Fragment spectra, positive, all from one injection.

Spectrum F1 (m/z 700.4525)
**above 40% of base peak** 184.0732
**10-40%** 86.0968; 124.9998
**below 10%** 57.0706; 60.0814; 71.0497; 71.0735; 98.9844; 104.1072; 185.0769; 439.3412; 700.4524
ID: The ion is C35H68NNaO9P+. Likely class: Glycerophospholipids. This ion alone may not settle the call. Confidence 0.95. Elutes at 185 s.
Peak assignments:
- m/z 700.4524 precursor
- m/z 86.0968 C5H12N+
- m/z 60.0814 C3H10N+

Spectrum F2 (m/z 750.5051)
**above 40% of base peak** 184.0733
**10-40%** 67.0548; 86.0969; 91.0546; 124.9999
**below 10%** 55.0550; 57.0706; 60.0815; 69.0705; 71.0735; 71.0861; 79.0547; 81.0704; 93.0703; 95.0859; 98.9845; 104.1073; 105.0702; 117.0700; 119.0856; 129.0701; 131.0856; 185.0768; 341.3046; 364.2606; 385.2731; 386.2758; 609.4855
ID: Fragments are those of a phosphatidylcholine. Mass fits PC 34:6, C42H72NO8P, as [M+H]+. Elutes at 204 s.
Peak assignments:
- m/z 131.0856 C10H11+
- m/z 124.9999 C2H6O4P+
- m/z 119.0856 C9H11+
- m/z 117.0700 C9H9+
- m/z 105.0702 C8H9+
- m/z 98.9845 H4O4P+
- m/z 95.0859 C7H11+
- m/z 93.0703 C7H9+
- m/z 91.0546 C7H7+
- m/z 86.0969 C5H12N+
- m/z 81.0704 C6H9+
- m/z 79.0547 C6H7+
- m/z 67.0548 C5H7+
- m/z 60.0815 C3H10N+
- m/z 57.0706 C4H9+

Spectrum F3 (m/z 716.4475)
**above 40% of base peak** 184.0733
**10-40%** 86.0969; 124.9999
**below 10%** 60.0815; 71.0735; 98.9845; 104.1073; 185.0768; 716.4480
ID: The ion is C35H68NNaO10P+. This ion alone may not settle the call. Confidence 0.92. Elutes at 183 s.
Peak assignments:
- m/z 716.4480 precursor
- m/z 86.0969 C5H12N+
- m/z 60.0815 C3H10N+

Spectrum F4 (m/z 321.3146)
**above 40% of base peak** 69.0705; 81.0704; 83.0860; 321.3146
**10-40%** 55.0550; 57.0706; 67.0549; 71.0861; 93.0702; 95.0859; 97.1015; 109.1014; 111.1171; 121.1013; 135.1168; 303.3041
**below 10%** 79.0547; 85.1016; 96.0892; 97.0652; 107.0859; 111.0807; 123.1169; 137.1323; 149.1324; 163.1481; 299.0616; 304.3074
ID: The ion is C22H41O+. Likely class: Fatty Acyls. Confidence 1.00. Elutes at 204 s.
Peak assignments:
- m/z 321.3146 precursor
- m/z 303.3041 C22H39+ (H2O lost)
- m/z 163.1481 C12H19+
- m/z 149.1324 C11H17+
- m/z 137.1323 C10H17+
- m/z 135.1168 C10H15+
- m/z 123.1169 C9H15+
- m/z 121.1013 C9H13+
- m/z 111.1171 C8H15+
- m/z 111.0807 C7H11O+
- m/z 109.1014 C8H13+
- m/z 107.0859 C8H11+
- m/z 97.1015 C7H13+
- m/z 97.0652 C6H9O+
- m/z 95.0859 C7H11+
- m/z 93.0702 C7H9+
- m/z 85.1016 C6H13+
- m/z 83.0860 C6H11+
- m/z 81.0704 C6H9+
- m/z 79.0547 C6H7+
- m/z 71.0861 C5H11+
- m/z 69.0705 C5H9+
- m/z 67.0549 C5H7+
- m/z 57.0706 C4H9+
- m/z 55.0550 C4H7+

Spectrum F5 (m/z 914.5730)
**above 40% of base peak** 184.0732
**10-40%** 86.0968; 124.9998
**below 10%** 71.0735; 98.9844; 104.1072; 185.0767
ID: Not annotated. Elutes at 183 s.

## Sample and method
Species: Mus musculus
Acquired on: Q Exactive
Extract: dichloromethane-methanol (3:1)
Method: C8 column, positive mode, Q Exactive
Material: heart slices
Project: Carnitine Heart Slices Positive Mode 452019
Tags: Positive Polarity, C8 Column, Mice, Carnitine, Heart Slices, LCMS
